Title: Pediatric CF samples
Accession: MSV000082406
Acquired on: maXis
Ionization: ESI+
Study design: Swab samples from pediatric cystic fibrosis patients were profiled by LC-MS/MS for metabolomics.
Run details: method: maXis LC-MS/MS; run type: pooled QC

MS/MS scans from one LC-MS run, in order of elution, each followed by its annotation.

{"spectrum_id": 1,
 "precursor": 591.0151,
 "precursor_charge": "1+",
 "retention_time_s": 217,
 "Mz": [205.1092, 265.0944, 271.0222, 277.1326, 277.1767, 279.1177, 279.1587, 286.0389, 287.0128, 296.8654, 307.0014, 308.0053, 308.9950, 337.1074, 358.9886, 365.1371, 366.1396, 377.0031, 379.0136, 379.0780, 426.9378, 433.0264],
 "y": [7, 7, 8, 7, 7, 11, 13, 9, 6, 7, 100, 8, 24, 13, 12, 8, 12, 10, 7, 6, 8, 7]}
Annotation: Ion formula C20H18Cl2N8NaO4S2+; adduct and structure open. Another ion of the same compound would help confirm this.

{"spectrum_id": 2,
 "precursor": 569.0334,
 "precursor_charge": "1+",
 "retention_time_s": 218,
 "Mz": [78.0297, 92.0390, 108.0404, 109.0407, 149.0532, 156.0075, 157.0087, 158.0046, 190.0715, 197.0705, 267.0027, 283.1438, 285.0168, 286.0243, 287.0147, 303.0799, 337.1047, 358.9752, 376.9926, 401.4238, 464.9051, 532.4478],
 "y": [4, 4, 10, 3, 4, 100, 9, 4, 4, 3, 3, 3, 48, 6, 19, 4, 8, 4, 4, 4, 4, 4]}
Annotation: Ion formula C20H19Cl2N8O4S2+; adduct and structure open. Class: Benzene and substituted derivatives.
Chance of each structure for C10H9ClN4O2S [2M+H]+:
- Sulfachloropyridazine, Nc1ccc(S(=O)(=O)Nc2ccc(Cl)nn2)cc1: 0.30
- Sulfaclozine, Nc1ccc(S(=O)(=O)Nc2cncc(Cl)n2)cc1: 0.15
- not listed: 0.55

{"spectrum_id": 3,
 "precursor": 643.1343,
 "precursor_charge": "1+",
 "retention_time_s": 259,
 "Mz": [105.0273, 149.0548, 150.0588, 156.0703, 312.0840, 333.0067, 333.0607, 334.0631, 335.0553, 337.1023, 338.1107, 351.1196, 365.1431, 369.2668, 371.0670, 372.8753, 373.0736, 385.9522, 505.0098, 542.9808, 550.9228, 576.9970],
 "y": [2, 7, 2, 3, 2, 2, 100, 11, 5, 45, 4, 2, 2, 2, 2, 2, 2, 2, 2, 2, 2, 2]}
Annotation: Ion formula C24H28N8NaO8S2+; adduct and structure open.

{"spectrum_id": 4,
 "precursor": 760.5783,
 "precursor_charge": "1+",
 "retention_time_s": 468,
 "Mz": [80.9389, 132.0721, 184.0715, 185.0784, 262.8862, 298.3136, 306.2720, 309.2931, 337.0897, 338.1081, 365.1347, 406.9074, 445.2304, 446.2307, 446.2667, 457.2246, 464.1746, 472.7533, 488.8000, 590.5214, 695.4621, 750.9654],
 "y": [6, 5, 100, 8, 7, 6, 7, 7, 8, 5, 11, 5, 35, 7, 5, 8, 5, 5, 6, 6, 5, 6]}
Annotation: PC 34:1, C42H82NO8P, [M+H]+; phosphatidylcholine by its class-specific fragments.
Annotated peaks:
- 184.0715 C9H12O4+•
- 365.1347 C15H26O8P+
- 446.2667 C22H41NO6P+

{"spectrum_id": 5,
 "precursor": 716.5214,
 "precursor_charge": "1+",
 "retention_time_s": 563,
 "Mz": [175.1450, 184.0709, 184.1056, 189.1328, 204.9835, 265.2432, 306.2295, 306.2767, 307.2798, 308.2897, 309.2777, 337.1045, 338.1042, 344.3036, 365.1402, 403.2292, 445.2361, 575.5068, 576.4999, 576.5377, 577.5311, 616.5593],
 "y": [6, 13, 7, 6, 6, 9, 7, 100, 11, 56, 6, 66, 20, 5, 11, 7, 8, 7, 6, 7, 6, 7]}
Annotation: Ion formula C39H75NO8P+; adduct and structure open.
Annotated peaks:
- 306.2767 C20H36NO+
- 309.2777 C20H37O2+

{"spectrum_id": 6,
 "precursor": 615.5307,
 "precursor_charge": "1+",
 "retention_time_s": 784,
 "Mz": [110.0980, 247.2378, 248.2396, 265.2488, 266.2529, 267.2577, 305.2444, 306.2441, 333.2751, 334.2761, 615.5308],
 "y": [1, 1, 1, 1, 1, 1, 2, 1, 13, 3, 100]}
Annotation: [M+Na]+ of C38H72O4: 12-[(Z)-icos-11-enoyl]oxyoctadecanoic acid, CCCCCCCCC=CCCCCCCCCCC(=O)OC(CCCCCC)CCCCCCCCCCC(=O)O, or an isomer much like it.
Annotated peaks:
- 265.2488 C16H34NaO+
- 305.2444 C18H34NaO2+
- 333.2751 C20H38NaO2+
- 615.5308 C38H72NaO4+ (precursor)
